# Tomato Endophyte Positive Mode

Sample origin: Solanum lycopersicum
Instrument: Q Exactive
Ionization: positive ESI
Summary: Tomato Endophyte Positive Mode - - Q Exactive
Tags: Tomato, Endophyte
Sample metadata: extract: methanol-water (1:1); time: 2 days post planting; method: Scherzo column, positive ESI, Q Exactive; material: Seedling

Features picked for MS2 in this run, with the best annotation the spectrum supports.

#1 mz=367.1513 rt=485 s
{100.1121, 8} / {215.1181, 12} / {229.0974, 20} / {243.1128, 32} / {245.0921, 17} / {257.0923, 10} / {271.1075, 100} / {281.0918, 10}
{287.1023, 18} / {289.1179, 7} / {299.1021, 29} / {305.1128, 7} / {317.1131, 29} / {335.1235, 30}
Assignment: C17H23N2O7+; most likely C17H22N2O7 as [M+H]+. No structure assigned.
Peaks: 335.1235 C16H19N2O6+ (CH4O lost); 317.1131 C16H17N2O5+ (CH6O2 lost); 305.1128 C15H17N2O5+ (C2H6O2 lost); 299.1021 C16H15N2O4+ (CH8O3 lost); 289.1179 C15H17N2O4+ (C2H6O3 lost); 287.1023 C15H15N2O4+ (C2H8O3 lost); 281.0918 C16H13N2O3+ (CH10O4 lost); 271.1075 C15H15N2O3+ (C2H8O4 lost); 257.0923 C14H13N2O3+ (C3H10O4 lost); 245.0921 C13H13N2O3+ (C4H10O4 lost); 243.1128 C14H15N2O2+ (C3H8O5 lost); 229.0974 C13H13N2O2+ (C4H10O5 lost); 215.1181 C13H15N2O+ (C4H8O6 lost); 100.1121 C6H14N+

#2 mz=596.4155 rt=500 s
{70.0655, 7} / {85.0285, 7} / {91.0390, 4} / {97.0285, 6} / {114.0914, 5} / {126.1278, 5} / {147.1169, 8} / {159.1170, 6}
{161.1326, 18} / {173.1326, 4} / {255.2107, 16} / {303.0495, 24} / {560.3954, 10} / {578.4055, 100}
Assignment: C33H58NO8+; most likely C33H57NO8 as [M+H]+. No structure assigned. Likely class: Steroids and steroid derivatives.
Ranked candidates for C33H57NO8 [M+H]+: 0.14 Jurubin, CC(CCC1(O)OC2CC3C4CCC5CC(N)CCC5(C)C4CCC3(C)C2C1C)COC1OC(CO)C(O)C(O)C1O; 0.09 CC1CCC2(NC1)OC1CC3C4CCC5CC(OC(O)C(O)C(O)C(O)C(O)CO)CCC5(C)C4CCC3(C)C1C2C (in silico); 0.77 something else
Peaks: 578.4055 C33H56NO7+ (H2O lost); 560.3954 C33H54NO6+ (2 H2O lost); 255.2107 C19H27+; 173.1326 C13H17+; 161.1326 C12H17+; 159.1170 C12H15+; 147.1169 C11H15+; 126.1278 C8H16N+; 114.0914 C6H12NO+; 97.0285 C5H5O2+; 91.0390 C3H7O3+; 85.0285 C4H5O2+; 70.0655 C4H8N+

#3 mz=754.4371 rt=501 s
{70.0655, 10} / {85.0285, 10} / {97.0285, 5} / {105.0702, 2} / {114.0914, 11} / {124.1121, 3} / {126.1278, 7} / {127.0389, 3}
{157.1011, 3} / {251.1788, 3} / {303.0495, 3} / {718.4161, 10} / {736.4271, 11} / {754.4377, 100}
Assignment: C39H64NO13+; most likely C39H63NO13 as [M+H]+. No structure assigned.
Ranked candidates for C39H63NO13 [M+H]+: 0.15 CC1CCC2(NC1)OC1CC3C4CC=C5CC(OC6OC(CO)C(OC7OC(CO)C(O)C(O)C7O)C(O)C6O)CCC5(C)C4CC(O)C3(C)C1C2C (in silico); 0.85 something else
Peaks: 754.4377 C39H64NO13+ (precursor); 736.4271 C39H62NO12+ (H2O lost); 718.4161 C39H60NO11+ (2 H2O lost); 303.0495 C15H11O7+; 251.1788 C19H23+; 157.1011 C12H13+; 127.0389 C6H7O3+; 126.1278 C8H16N+; 124.1121 C8H14N+; 114.0914 C6H12NO+; 105.0702 C8H9+; 97.0285 C5H5O2+; 85.0285 C4H5O2+; 70.0655 C4H8N+

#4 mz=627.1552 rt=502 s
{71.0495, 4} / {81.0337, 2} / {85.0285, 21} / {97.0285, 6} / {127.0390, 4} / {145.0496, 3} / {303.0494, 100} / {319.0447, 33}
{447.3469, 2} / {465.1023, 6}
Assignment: C27H31O17+; most likely C27H30O17 as [M+H]+. No structure assigned. Likely class: Flavonoids.
Peaks: 465.1023 C21H21O12+ (C6H10O5 lost); 319.0447 C15H11O8+; 303.0494 C15H11O7+; 127.0390 C6H7O3+; 97.0285 C5H5O2+; 85.0285 C4H5O2+; 71.0495 C4H7O+

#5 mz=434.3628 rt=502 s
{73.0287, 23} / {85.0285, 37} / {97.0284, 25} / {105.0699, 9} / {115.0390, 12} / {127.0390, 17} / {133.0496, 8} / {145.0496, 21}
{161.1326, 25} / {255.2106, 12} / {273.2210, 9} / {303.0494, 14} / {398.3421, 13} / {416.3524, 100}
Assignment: Level 4: C27H47NO3 | [M+H]+.
Peaks: 416.3524 C27H46NO2+ (H2O lost); 398.3421 C27H44NO+ (2 H2O lost); 273.2210 C19H29O+ (C8H19NO2 lost); 161.1326 C12H17+; 127.0390 C6H7O3+; 115.0390 C5H7O3+; 105.0699 C8H9+; 97.0284 C5H5O2+; 85.0285 C4H5O2+; 73.0287 C3H5O2+

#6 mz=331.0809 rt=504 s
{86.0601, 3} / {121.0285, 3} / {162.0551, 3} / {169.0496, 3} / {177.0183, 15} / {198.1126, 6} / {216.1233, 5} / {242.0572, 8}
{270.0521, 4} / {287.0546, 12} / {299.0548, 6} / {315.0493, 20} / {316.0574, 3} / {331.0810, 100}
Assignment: The ion is C17H15O7+.
Peaks: 331.0810 C17H15O7+ (precursor); 316.0574 C16H12O7+•; 315.0493 C16H11O7+ (CH4 lost); 299.0548 C16H11O6+ (CH4O lost); 287.0546 C15H11O6+ (C2H4O lost); 270.0521 C15H10O5+•; 242.0572 C14H10O4+•; 177.0183 C9H5O4+ (C8H10O3 lost); 169.0496 C8H9O4+ (C9H6O3 lost); 121.0285 C7H5O2+

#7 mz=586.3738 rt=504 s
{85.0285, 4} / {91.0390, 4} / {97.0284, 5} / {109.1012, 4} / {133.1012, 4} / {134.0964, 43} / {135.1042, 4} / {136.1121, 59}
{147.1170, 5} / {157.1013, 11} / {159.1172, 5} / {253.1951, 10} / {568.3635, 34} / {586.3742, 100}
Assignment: The ion is C34H52NO7+.
Peaks: 586.3742 C34H52NO7+ (precursor); 568.3635 C34H50NO6+ (H2O lost); 253.1951 C19H25+; 159.1172 C12H15+; 157.1013 C12H13+; 147.1170 C11H15+; 136.1121 C9H14N+; 134.0964 C9H12N+; 133.1012 C10H13+; 109.1012 C8H13+; 97.0284 C5H5O2+; 91.0390 C3H7O3+; 85.0285 C4H5O2+

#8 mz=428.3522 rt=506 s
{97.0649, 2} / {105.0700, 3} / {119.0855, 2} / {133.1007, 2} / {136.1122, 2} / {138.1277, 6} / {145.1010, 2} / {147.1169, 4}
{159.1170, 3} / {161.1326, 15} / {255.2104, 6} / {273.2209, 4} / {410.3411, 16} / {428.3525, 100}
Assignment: The ion is C28H46NO2+.
Peaks: 428.3525 C28H46NO2+ (precursor); 410.3411 C28H44NO+ (H2O lost); 273.2209 C19H29O+ (C9H17NO lost); 255.2104 C19H27+ (C9H19NO2 lost); 161.1326 C12H17+; 159.1170 C12H15+; 147.1169 C11H15+; 145.1010 C11H13+; 138.1277 C9H16N+; 136.1122 C9H14N+; 133.1007 C10H13+; 119.0855 C9H11+; 105.0700 C8H9+; 97.0649 C6H9O+

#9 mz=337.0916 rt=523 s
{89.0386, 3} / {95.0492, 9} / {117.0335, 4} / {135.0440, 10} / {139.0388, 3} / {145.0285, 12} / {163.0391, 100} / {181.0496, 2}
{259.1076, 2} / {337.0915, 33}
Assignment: C16H17O8+; most likely C16H16O8 as [M+H]+. No structure assigned.
Ranked candidates for C16H16O8 [M+H]+: 0.14 Dactylifric acid, O=C(C=Cc1ccc(O)c(O)c1)OC1C=C(C(=O)O)CC(O)C1O; 0.09 3-Caffeoylquinic acid lactone, O=C(C=Cc1ccc(O)c(O)c1)OC1CC2(O)CC(OC2=O)C1O; 0.07 4-o-caffeoylshikimic acid, O=C(C=Cc1ccc(O)c(O)c1)OC1C(O)C=C(C(=O)O)CC1O; 0.05 O=C(C=Cc1ccc(O)c(O)c1)OC12CC(O)C(O)C(C1)OC2=O; 0.65 something else
Peaks: 337.0915 C16H17O8+ (precursor); 163.0391 C9H7O3+ (C7H10O5 lost); 145.0285 C9H5O2+ (C7H12O6 lost); 135.0440 C8H7O2+; 117.0335 C8H5O+; 95.0492 C6H7O+

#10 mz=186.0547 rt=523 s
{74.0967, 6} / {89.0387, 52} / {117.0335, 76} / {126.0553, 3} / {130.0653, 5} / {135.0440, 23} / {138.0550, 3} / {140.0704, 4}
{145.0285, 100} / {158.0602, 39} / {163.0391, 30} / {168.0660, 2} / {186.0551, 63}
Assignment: The ion is C11H8NO2+.
Peaks: 186.0551 C11H8NO2+ (precursor); 158.0602 C10H8NO+ (CO lost); 145.0285 C9H5O2+ (C2H3N lost); 130.0653 C9H8N+ (C2O2 lost); 117.0335 C8H5O+ (C3H3NO lost); 89.0387 C7H5+ (C4H3NO2 lost)

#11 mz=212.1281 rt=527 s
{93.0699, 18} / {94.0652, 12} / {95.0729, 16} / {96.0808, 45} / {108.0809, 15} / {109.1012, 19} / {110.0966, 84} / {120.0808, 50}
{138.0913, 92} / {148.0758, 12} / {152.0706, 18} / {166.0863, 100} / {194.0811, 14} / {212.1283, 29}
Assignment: C11H18NO3+; most likely C11H17NO3 as [M+H]+. No structure assigned.
Peaks: 212.1283 C11H18NO3+ (precursor); 166.0863 C9H12NO2+ (C2H6O lost); 152.0706 C8H10NO2+ (C3H8O lost); 148.0758 C9H10NO+ (C2H8O2 lost); 138.0913 C8H12NO+ (C3H6O2 lost); 120.0808 C8H10N+ (C3H8O3 lost); 110.0966 C7H12N+ (C4H6O3 lost); 109.1012 C8H13+ (C3H5NO3 lost); 108.0809 C7H10N+ (C4H8O3 lost); 96.0808 C6H10N+ (C5H8O3 lost); 94.0652 C6H8N+ (C5H10O3 lost); 93.0699 C7H9+ (C4H9NO3 lost)

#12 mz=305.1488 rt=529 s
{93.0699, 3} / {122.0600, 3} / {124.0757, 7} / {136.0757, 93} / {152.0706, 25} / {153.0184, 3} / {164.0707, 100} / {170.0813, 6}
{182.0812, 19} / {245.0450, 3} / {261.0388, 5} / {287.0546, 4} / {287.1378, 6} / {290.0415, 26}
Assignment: The ion is C16H21N2O4+. Likely class: Pyridines and derivatives.
Peaks: 287.1378 C16H19N2O3+ (H2O lost); 182.0812 C9H12NO3+ (C7H9NO lost); 170.0813 C8H12NO3+ (C8H9NO lost); 164.0707 C9H10NO2+ (C7H11NO2 lost); 152.0706 C8H10NO2+ (C8H11NO2 lost); 136.0757 C8H10NO+ (C8H11NO3 lost); 124.0757 C7H10NO+ (C9H11NO3 lost)

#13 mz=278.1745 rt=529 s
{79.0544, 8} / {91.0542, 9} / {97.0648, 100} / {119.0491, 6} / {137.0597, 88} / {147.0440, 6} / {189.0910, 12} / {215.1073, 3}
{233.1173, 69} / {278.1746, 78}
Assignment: The ion is C16H24NO3+.
Peaks: 278.1746 C16H24NO3+ (precursor); 233.1173 C14H17O3+ (C2H7N lost); 189.0910 C12H13O2+ (C4H11NO lost); 147.0440 C9H7O2+ (C7H17NO lost); 137.0597 C8H9O2+ (C8H15NO lost); 119.0491 C8H7O+ (C8H17NO2 lost); 97.0648 C6H9O+ (C10H15NO2 lost); 91.0542 C7H7+ (C9H17NO3 lost); 79.0544 C6H7+ (C10H17NO3 lost)

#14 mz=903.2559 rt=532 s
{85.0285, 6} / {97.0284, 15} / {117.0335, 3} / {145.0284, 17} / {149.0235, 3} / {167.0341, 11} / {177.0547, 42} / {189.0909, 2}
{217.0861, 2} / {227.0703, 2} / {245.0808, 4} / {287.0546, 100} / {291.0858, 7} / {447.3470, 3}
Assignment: The ion is C42H47O22+.
Peaks: 291.0858 C15H15O6+; 287.0546 C15H11O6+; 177.0547 C10H9O3+; 167.0341 C8H7O4+; 145.0284 C9H5O2+; 97.0284 C5H5O2+; 85.0285 C4H5O2+

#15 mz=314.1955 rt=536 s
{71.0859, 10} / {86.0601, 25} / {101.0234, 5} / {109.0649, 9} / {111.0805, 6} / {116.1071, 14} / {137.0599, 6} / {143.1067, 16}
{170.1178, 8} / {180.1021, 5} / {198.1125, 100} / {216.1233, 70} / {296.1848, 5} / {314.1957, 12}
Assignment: The ion is C16H28NO5+.
Peaks: 314.1957 C16H28NO5+ (precursor); 296.1848 C16H26NO4+ (H2O lost); 216.1233 C10H18NO4+ (C6H10O lost); 198.1125 C10H16NO3+ (C6H12O2 lost); 180.1021 C10H14NO2+ (C6H14O3 lost); 170.1178 C9H16NO2+ (C7H12O3 lost); 143.1067 C8H15O2+ (C8H13NO3 lost); 137.0599 C8H9O2+ (C8H19NO3 lost); 116.1071 C6H14NO+ (C10H14O4 lost); 111.0805 C7H11O+; 109.0649 C7H9O+; 101.0234 C4H5O3+; 86.0601 C4H8NO+; 71.0859 C5H11+

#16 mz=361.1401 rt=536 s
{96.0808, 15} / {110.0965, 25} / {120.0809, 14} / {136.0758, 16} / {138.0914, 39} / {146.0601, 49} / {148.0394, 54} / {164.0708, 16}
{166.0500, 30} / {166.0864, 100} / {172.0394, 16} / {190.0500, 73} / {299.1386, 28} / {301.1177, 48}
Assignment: C18H21N2O6+; most likely C18H20N2O6 as [M+H]+. No structure assigned.
Peaks: 301.1177 C16H17N2O4+ (C2H4O2 lost); 299.1386 C17H19N2O3+ (CH2O3 lost); 190.0500 C10H8NO3+ (C8H13NO3 lost); 172.0394 C10H6NO2+ (C8H15NO4 lost); 166.0864 C9H12NO2+ (C9H9NO4 lost); 166.0500 C8H8NO3+ (C10H13NO3 lost); 164.0708 C9H10NO2+ (C9H11NO4 lost); 148.0394 C8H6NO2+; 146.0601 C9H8NO+; 138.0914 C8H12NO+; 136.0758 C8H10NO+; 120.0809 C8H10N+; 110.0965 C7H12N+; 96.0808 C6H10N+

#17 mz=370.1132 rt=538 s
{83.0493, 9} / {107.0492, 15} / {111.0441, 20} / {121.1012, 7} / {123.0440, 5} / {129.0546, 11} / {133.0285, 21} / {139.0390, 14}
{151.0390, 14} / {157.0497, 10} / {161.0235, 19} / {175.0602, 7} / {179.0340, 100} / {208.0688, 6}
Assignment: C16H20NO9+; most likely C16H16O9 as [M+NH4]+. No structure assigned.
Ranked candidates for C16H16O9 [M+NH4]+: 0.18 Chlorogenoquinone (Not validated), O=C(C=CC1=CC(=O)C(=O)C=C1)OC1CC(O)(C(=O)O)CC(O)C1O; 0.82 something else
Peaks: 179.0340 C9H7O4+ (C7H13NO5 lost); 175.0602 C7H11O5+ (C9H9NO4 lost); 161.0235 C9H5O3+; 157.0497 C7H9O4+; 151.0390 C8H7O3+; 139.0390 C7H7O3+; 133.0285 C8H5O2+; 129.0546 C6H9O3+; 123.0440 C7H7O2+; 121.1012 C9H13+; 111.0441 C6H7O2+; 107.0492 C7H7O+; 83.0493 C5H7O+

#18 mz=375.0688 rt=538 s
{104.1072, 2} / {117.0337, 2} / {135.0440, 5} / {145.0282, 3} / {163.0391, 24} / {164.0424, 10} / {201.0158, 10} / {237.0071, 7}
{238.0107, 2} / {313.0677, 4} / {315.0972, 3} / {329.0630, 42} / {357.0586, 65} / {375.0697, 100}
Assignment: C16H16NaO9+; most likely C16H16O9 as [M+Na]+. No structure assigned.
Peaks: 375.0697 C16H16NaO9+ (precursor); 357.0586 C16H14NaO8+ (H2O lost); 329.0630 C15H14NaO7+ (CH2O2 lost); 313.0677 C15H14NaO6+ (CH2O3 lost); 201.0158 C9H6NaO4+ (C7H10O5 lost); 163.0391 C9H7O3+; 145.0282 C9H5O2+; 135.0440 C8H7O2+

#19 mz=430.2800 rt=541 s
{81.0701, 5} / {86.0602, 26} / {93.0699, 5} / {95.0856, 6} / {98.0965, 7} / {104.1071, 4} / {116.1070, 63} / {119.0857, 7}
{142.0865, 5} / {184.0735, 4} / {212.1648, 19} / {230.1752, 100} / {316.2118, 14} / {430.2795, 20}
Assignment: The ion is C22H40NO7+.
Peaks: 430.2795 C22H40NO7+ (precursor); 316.2118 C16H30NO5+ (C6H10O2 lost); 230.1752 C12H24NO3+; 212.1648 C12H22NO2+; 142.0865 C7H12NO2+; 119.0857 C9H11+; 116.1070 C6H14NO+; 104.1071 C5H14NO+; 98.0965 C6H12N+; 95.0856 C7H11+; 93.0699 C7H9+; 86.0602 C4H8NO+; 81.0701 C6H9+

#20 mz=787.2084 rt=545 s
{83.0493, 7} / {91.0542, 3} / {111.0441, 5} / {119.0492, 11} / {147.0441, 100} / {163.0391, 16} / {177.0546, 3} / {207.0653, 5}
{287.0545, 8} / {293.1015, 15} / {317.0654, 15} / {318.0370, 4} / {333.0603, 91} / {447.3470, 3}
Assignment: C37H39O19+; most likely C37H38O19 as [M+H]+. No structure assigned. Likely class: Flavonoids.
Peaks: 333.0603 C16H13O8+; 317.0654 C16H13O7+; 293.1015 C15H17O6+; 287.0545 C15H11O6+; 207.0653 C11H11O4+; 163.0391 C9H7O3+; 147.0441 C9H7O2+; 119.0492 C8H7O+; 111.0441 C6H7O2+; 83.0493 C5H7O+

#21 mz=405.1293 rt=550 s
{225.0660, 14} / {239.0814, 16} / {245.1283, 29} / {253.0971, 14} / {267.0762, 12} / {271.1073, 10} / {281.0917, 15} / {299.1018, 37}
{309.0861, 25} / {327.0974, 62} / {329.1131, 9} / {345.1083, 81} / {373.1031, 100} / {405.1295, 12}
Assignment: C19H21N2O8+; most likely C19H20N2O8 as [M+H]+. No structure assigned.
Peaks: 405.1295 C19H21N2O8+ (precursor); 373.1031 C18H17N2O7+ (CH4O lost); 345.1083 C17H17N2O6+ (C2H4O2 lost); 329.1131 C17H17N2O5+ (C2H4O3 lost); 327.0974 C17H15N2O5+ (C2H6O3 lost); 309.0861 C17H13N2O4+ (C2H8O4 lost); 299.1018 C16H15N2O4+ (C3H6O4 lost); 281.0917 C16H13N2O3+ (C3H8O5 lost); 271.1073 C15H15N2O3+ (C4H6O5 lost); 267.0762 C15H11N2O3+ (C4H10O5 lost); 253.0971 C15H13N2O2+ (C4H8O6 lost); 245.1283 C14H17N2O2+ (C5H4O6 lost); 239.0814 C14H11N2O2+ (C5H10O6 lost); 225.0660 C13H9N2O2+ (C6H12O6 lost)

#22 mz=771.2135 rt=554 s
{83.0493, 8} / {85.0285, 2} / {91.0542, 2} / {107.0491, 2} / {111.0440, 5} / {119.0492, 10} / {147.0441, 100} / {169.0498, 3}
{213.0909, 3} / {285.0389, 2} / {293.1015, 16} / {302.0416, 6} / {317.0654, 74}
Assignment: The ion is C37H39O18+.
Peaks: 317.0654 C16H13O7+; 293.1015 C15H17O6+; 147.0441 C9H7O2+; 119.0492 C8H7O+; 111.0440 C6H7O2+; 83.0493 C5H7O+

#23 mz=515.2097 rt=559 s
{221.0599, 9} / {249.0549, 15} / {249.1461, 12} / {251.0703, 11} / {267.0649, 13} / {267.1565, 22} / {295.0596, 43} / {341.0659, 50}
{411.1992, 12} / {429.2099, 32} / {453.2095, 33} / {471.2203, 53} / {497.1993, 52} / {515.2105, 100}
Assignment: C22H36NaO12+; most likely C22H36O12 as [M+Na]+. No structure assigned.
Peaks: 515.2105 C22H36NaO12+ (precursor); 497.1993 C22H34NaO11+ (H2O lost); 471.2203 C21H36NaO10+ (CO2 lost); 453.2095 C21H34NaO9+ (CH2O3 lost); 429.2099 C19H34NaO9+ (C3H2O3 lost); 411.1992 C19H32NaO8+ (C3H4O4 lost); 267.1565 C13H24NaO4+; 267.0649 C16H11O4+; 251.0703 C16H11O3+; 249.1461 C13H22NaO3+; 249.0549 C16H9O3+; 221.0599 C15H9O2+

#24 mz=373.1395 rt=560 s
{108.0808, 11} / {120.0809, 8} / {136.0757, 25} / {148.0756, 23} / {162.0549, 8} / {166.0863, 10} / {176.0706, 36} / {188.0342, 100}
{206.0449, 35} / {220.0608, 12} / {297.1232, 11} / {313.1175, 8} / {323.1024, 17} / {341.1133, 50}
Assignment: C19H21N2O6+; most likely C19H20N2O6 as [M+H]+. No structure assigned.
Peaks: 341.1133 C18H17N2O5+ (CH4O lost); 323.1024 C18H15N2O4+ (CH6O2 lost); 313.1175 C17H17N2O4+ (C2H4O2 lost); 297.1232 C17H17N2O3+ (C2H4O3 lost); 220.0608 C11H10NO4+ (C8H11NO2 lost); 206.0449 C10H8NO4+ (C9H13NO2 lost); 188.0342 C10H6NO3+ (C9H15NO3 lost); 176.0706 C10H10NO2+ (C9H11NO4 lost); 166.0863 C9H12NO2+; 162.0549 C9H8NO2+; 148.0756 C9H10NO+; 136.0757 C8H10NO+; 120.0809 C8H10N+; 108.0808 C7H10N+

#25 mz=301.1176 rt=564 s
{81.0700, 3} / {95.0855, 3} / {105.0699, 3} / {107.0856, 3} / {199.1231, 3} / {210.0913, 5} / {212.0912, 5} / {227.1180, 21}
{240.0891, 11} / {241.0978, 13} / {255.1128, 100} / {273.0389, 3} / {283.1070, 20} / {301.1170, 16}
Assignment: C16H17N2O4+; most likely C16H16N2O4 as [M+H]+. No structure assigned.
Ranked candidates for C16H16N2O4 [M+H]+: 0.05 C=CC1=C(C)C(=CC2=C(C)C(=CCC(=O)O)C(=O)N2)NC1=O (in silico); 0.05 C=CC1=C(C)C(=O)NC1=CC1=C(C)C(=CCC(=O)O)C(=O)N1 (in silico); 0.90 something else
Peaks: 301.1170 C16H17N2O4+ (precursor); 283.1070 C16H15N2O3+ (H2O lost); 255.1128 C15H15N2O2+ (CH2O2 lost); 241.0978 C14H13N2O2+ (C2H4O2 lost); 240.0891 C14H12N2O2+•; 227.1180 C14H15N2O+ (C2H2O3 lost); 212.0912 C10H14NO4+ (C6H3N lost); 210.0913 C14H12NO+ (C2H5NO3 lost)

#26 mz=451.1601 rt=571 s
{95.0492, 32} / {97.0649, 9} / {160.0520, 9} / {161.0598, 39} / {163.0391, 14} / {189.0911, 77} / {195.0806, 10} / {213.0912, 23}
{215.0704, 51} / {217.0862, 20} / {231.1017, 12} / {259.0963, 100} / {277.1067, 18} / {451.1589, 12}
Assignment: The ion is C22H27O10+.
Peaks: 451.1589 C22H27O10+ (precursor); 277.1067 C15H17O5+ (C7H10O5 lost); 259.0963 C15H15O4+ (C7H12O6 lost); 231.1017 C14H15O3+; 217.0862 C13H13O3+; 215.0704 C13H11O3+; 213.0912 C14H13O2+; 195.0806 C14H11O+; 189.0911 C12H13O2+; 163.0391 C9H7O3+; 161.0598 C10H9O2+; 97.0649 C6H9O+; 95.0492 C6H7O+

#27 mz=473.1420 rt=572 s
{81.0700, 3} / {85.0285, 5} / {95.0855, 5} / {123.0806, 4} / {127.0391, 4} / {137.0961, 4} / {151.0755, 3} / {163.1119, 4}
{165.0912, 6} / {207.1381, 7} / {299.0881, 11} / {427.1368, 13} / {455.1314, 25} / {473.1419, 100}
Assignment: C22H26NaO10+; most likely C22H26O10 as [M+Na]+. No structure assigned.
Peaks: 473.1419 C22H26NaO10+ (precursor); 455.1314 C22H24NaO9+ (H2O lost); 427.1368 C21H24NaO8+ (CH2O2 lost); 299.0881 C15H16NaO5+ (C7H10O5 lost); 207.1381 C13H19O2+; 165.0912 C10H13O2+; 163.1119 C11H15O+; 151.0755 C9H11O2+; 137.0961 C9H13O+; 127.0391 C6H7O3+; 123.0806 C8H11O+; 95.0855 C7H11+; 85.0285 C4H5O2+; 81.0700 C6H9+

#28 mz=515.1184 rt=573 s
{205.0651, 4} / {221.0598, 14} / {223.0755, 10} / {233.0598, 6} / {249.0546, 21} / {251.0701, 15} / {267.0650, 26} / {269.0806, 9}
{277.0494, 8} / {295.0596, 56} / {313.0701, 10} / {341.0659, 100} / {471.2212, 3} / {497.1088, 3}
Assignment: C25H23O12+; most likely C25H22O12 as [M+H]+. No structure assigned.
Ranked candidates for C25H22O12 [M+H]+: 0.09 O=C(O)C1=CC(O)C(O)C(OC(=O)C2=Cc3cc(O)c(O)cc3C(c3ccc(O)c(O)c3)C2C(=O)O)C1; 0.03 O=C(O)C=Cc1ccc(O)c2c1C(C(=O)OC1CC(C(=O)O)=CC(O)C1O)C(c1ccc(O)c(O)c1)O2; 0.88 something else
Peaks: 341.0659 C18H13O7+ (C7H10O5 lost); 313.0701 C17H13O6+; 295.0596 C17H11O5+; 277.0494 C17H9O4+; 269.0806 C16H13O4+; 267.0650 C16H11O4+; 251.0701 C16H11O3+; 249.0546 C16H9O3+; 233.0598 C16H9O2+; 223.0755 C15H11O2+; 221.0598 C15H9O2+

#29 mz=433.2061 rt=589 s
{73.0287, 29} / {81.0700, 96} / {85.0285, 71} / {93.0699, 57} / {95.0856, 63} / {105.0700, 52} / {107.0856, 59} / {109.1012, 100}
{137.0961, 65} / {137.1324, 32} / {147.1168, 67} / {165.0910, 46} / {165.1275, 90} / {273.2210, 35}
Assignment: The ion is C20H33O10+.
Peaks: 165.1275 C11H17O+; 165.0910 C10H13O2+; 147.1168 C11H15+; 137.1324 C10H17+; 137.0961 C9H13O+; 109.1012 C8H13+; 107.0856 C8H11+; 105.0700 C8H9+; 95.0856 C7H11+; 93.0699 C7H9+; 85.0285 C4H5O2+; 81.0700 C6H9+; 73.0287 C3H5O2+

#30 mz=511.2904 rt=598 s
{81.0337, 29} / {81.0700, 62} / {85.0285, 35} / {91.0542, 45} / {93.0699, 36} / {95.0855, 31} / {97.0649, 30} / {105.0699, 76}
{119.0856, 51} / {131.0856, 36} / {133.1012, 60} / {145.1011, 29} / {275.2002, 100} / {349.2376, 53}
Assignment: The ion is C27H43O9+.
Peaks: 349.2376 C21H33O4+ (C6H10O5 lost); 275.2002 C18H27O2+; 145.1011 C11H13+; 133.1012 C10H13+; 131.0856 C10H11+; 119.0856 C9H11+; 105.0699 C8H9+; 97.0649 C6H9O+; 95.0855 C7H11+; 93.0699 C7H9+; 91.0542 C7H7+; 85.0285 C4H5O2+; 81.0700 C6H9+; 81.0337 C5H5O+

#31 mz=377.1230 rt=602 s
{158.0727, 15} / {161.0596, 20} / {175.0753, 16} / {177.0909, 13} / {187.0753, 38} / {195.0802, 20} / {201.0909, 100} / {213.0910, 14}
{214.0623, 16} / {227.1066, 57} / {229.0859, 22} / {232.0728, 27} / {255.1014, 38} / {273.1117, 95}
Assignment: C19H21O8+; most likely C19H20O8 as [M+H]+. No structure assigned.
Peaks: 273.1117 C16H17O4+ (C3H4O4 lost); 255.1014 C16H15O3+ (C3H6O5 lost); 232.0728 C13H12O4+•; 229.0859 C14H13O3+ (C5H8O5 lost); 227.1066 C15H15O2+ (C4H6O6 lost); 214.0623 C13H10O3+•; 213.0910 C14H13O2+ (C5H8O6 lost); 201.0909 C13H13O2+ (C6H8O6 lost); 195.0802 C14H11O+ (C5H10O7 lost); 187.0753 C12H11O2+ (C7H10O6 lost); 177.0909 C11H13O2+; 175.0753 C11H11O2+; 161.0596 C10H9O2+; 158.0727 C11H10O+•

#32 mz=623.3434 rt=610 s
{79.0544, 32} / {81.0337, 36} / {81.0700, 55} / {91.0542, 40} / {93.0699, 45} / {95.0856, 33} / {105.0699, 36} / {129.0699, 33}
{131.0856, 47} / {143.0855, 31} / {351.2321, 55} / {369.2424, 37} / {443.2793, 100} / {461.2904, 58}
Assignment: The ion is C33H51O11+.
Peaks: 461.2904 C27H41O6+ (C6H10O5 lost); 443.2793 C27H39O5+ (C6H12O6 lost); 369.2424 C24H33O3+; 351.2321 C24H31O2+; 143.0855 C11H11+; 131.0856 C10H11+; 129.0699 C10H9+; 105.0699 C8H9+; 95.0856 C7H11+; 93.0699 C7H9+; 91.0542 C7H7+; 81.0700 C6H9+; 81.0337 C5H5O+; 79.0544 C6H7+

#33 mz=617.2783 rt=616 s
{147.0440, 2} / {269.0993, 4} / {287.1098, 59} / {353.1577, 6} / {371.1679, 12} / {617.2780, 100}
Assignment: C27H46NaO14+; most likely C27H46O14 as [M+Na]+. No structure assigned.
Peaks: 617.2780 C27H46NaO14+ (precursor); 371.1679 C16H28NaO8+; 353.1577 C16H26NaO7+; 287.1098 C11H20NaO7+; 269.0993 C11H18NaO6+
